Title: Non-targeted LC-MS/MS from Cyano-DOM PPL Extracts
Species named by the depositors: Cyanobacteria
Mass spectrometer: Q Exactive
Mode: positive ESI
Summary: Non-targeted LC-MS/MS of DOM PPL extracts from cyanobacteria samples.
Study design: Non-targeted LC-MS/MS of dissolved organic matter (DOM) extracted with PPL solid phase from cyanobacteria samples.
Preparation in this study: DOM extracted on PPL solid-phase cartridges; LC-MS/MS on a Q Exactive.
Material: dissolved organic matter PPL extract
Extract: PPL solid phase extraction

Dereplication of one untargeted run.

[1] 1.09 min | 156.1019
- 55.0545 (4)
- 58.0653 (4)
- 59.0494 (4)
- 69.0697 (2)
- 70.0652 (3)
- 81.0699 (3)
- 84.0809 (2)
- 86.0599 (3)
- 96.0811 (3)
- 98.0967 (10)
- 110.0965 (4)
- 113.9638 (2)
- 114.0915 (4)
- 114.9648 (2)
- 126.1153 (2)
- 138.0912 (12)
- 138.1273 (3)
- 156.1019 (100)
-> Ion C8H14NO2+, likely [M+H]+ of C8H13NO2; structure open.

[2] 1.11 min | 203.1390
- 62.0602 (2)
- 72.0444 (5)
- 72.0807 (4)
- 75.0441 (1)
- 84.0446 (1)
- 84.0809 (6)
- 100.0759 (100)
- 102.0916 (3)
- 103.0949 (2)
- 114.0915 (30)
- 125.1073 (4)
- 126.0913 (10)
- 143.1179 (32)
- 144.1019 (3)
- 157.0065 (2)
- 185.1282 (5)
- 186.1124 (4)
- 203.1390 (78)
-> Composition C9H19N2O3+; not identified further.

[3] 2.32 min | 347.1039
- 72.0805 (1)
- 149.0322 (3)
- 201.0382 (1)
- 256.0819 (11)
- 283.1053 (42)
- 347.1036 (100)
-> Ion C15H20N2NaO4S+, likely [M+Na]+ of C15H20N2O4S; structure open. Likely class: Carboxylic acids and derivatives.

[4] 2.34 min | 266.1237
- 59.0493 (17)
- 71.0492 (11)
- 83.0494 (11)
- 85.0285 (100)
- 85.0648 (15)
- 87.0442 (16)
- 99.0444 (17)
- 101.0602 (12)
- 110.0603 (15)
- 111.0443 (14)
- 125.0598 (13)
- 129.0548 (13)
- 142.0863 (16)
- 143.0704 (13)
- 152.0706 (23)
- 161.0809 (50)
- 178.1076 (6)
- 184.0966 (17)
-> Composition C10H20NO7+; not identified further.

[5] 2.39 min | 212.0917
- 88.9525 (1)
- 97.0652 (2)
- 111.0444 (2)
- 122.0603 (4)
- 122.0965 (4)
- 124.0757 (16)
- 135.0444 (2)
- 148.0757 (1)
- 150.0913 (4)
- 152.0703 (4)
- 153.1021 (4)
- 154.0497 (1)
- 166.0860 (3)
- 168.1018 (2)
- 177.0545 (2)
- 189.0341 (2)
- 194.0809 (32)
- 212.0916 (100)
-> Ion C10H14NO4+, likely [M+H]+ of C10H13NO4; structure open.

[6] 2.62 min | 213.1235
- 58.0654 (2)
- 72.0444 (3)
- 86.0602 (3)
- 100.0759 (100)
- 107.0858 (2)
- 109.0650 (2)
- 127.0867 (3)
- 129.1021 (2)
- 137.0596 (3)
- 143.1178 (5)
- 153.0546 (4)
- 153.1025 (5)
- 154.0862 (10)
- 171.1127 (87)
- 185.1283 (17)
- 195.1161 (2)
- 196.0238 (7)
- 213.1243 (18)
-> Ion C10H17N2O3+, likely [M+H]+ of C10H16N2O3; structure open.

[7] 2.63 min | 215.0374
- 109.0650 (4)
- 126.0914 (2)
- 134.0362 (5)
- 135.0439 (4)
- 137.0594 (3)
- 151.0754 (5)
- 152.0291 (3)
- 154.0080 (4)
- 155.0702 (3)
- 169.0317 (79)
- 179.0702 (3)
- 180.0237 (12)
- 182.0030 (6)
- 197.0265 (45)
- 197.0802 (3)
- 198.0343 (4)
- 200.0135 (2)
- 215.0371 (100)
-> Ion C9H11O4S+, likely [M+H]+ of C9H10O4S; structure open.

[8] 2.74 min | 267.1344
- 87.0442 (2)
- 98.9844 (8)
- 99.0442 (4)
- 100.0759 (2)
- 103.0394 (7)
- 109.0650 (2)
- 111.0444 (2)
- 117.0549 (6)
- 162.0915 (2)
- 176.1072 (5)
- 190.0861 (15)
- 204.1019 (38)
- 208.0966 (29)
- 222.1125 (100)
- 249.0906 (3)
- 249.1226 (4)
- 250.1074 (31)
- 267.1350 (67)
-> Composition C13H19N2O4+; not identified further.

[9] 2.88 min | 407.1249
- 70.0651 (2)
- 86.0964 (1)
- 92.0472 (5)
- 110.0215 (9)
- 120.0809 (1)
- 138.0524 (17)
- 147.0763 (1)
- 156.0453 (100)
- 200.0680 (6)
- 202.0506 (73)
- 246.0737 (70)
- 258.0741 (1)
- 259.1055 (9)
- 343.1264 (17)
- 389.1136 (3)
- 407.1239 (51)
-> Ion C17H24N2NaO6S+, likely [M+Na]+ of C17H24N2O6S; structure open. Another ion of the same compound would help confirm this.

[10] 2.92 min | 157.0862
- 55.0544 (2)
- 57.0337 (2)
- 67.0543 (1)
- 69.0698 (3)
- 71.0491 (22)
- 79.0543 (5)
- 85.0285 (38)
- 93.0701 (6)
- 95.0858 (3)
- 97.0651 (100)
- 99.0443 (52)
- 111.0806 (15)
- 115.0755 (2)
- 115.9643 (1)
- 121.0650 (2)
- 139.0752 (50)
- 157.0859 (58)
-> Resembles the [M+H-H2O]+ spectrum of Monomethyl glutaric acid (COC(=O)CCCC(=O)O, m/z 129.0546); the precursor differs by +C2H4. Ion formula C8H13O3+. The link is tentative.

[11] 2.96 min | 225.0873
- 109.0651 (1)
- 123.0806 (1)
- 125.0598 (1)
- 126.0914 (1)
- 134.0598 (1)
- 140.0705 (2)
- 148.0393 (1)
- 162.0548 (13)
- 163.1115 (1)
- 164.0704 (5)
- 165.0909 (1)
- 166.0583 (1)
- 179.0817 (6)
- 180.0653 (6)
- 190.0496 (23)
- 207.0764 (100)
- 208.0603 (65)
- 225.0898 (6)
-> Composition C10H13N2O4+; not identified further.

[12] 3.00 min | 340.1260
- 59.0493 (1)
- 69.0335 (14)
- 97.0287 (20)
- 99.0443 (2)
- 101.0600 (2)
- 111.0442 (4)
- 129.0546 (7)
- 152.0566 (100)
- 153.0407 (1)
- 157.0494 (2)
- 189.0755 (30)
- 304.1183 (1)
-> Ion C13H18N5O6+, likely [M+H]+ of C13H17N5O6; structure open.

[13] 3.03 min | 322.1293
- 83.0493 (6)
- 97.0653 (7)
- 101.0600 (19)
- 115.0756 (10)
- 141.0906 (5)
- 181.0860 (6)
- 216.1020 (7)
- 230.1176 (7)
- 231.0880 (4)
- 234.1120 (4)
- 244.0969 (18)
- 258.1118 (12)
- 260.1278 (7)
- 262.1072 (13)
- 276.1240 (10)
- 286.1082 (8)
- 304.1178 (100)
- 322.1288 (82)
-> Ion C16H20NO6+, likely [M+H]+ of C16H19NO6; structure open.

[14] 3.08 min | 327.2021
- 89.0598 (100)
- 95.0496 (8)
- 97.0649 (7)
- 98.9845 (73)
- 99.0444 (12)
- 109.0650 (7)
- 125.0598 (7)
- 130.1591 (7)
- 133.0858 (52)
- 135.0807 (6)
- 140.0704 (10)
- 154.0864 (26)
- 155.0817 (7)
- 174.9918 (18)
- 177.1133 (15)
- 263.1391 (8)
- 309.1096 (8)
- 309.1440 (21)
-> heptaethylene glycol, OCCOCCOCCOCCOCCOCCOCCO; C14H30O8, [M+H]+. No standard was run. Likely class: Organooxygen compounds.
Possible structures for C14H30O8 [M+H]+ (probability): heptaethylene glycol, OCCOCCOCCOCCOCCOCCOCCO, p=0.98; other, p=0.02

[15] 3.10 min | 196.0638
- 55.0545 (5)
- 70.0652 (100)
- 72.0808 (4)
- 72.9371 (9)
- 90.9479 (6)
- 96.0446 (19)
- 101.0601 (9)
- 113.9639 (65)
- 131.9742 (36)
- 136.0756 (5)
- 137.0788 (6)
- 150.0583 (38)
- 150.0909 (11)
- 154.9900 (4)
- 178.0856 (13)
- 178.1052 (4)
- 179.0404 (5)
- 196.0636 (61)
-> Ion C6H14NO4S+, likely [M+H]+ of C6H13NO4S; structure open.
Possible structures for C6H13NO4S [M+H]+ (probability): 2-amino-5-methylsulfonylpentanoic acid, CS(=O)(=O)CCCC(N)C(=O)O (in silico), p=0.08; MES, O=S(=O)(O)CCN1CCOCC1, p=0.04; other, p=0.88

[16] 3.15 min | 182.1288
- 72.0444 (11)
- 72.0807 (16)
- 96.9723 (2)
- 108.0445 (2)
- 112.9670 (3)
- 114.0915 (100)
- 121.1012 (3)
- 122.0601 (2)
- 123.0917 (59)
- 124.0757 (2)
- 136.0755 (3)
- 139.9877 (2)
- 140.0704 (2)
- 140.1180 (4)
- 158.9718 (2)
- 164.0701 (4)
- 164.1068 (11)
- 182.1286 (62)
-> Ion C9H16N3O+, likely [M+H]+ of C9H15N3O; structure open.
Possible structures for C9H15N3O [M+H]+ (probability): CC(=O)NCCCCn1cccn1 (in silico), p=0.15; N-(4-imidazol-1-ylbutyl)acetamide, CC(=O)NCCCCn1ccnc1, p=0.11; other, p=0.74

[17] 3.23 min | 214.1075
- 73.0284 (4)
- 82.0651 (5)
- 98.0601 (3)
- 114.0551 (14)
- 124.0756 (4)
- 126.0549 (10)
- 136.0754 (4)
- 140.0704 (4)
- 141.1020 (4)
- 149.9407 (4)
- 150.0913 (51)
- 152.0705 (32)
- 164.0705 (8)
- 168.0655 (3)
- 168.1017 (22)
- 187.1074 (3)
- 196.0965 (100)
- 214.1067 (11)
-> Ion C10H16NO4+, likely [M+H]+ of C10H15NO4; structure open.

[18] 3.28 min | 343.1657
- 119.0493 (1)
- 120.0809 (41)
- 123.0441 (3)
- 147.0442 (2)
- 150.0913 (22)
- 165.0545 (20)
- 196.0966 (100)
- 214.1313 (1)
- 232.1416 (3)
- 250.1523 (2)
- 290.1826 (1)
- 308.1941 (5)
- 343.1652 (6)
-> Ion C19H23N2O4+, likely [M+H]+ of C19H22N2O4; structure open.
Possible structures for C19H22N2O4 [M+H]+ (probability): CN(C(=O)C(N)Cc1ccccc1)C(Cc1ccc(O)cc1)C(=O)O (in silico), p=0.13; other, p=0.87

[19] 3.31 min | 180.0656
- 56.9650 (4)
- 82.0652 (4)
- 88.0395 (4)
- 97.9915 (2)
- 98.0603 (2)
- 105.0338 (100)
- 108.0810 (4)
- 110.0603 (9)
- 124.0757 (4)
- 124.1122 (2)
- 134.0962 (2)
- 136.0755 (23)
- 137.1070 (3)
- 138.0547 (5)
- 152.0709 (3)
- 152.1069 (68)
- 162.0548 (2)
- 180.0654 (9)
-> Ion C9H10NO3+, likely [M+H]+ of C9H9NO3; structure open.
Possible structures for C9H9NO3 [M+H]+ (probability): Hippuric acid, O=C(O)CNC(=O)c1ccccc1, p=0.43; O=C(O)CNC=C1C=CC=CC1=O, p=0.03; other, p=0.54

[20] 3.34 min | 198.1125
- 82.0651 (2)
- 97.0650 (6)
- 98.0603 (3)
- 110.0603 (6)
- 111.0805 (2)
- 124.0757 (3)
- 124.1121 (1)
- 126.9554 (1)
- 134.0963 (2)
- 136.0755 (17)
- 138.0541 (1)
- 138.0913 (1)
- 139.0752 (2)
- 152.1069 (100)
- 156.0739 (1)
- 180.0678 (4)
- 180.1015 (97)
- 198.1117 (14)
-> Ion C10H16NO3+, likely [M+H]+ of C10H15NO3; structure open.
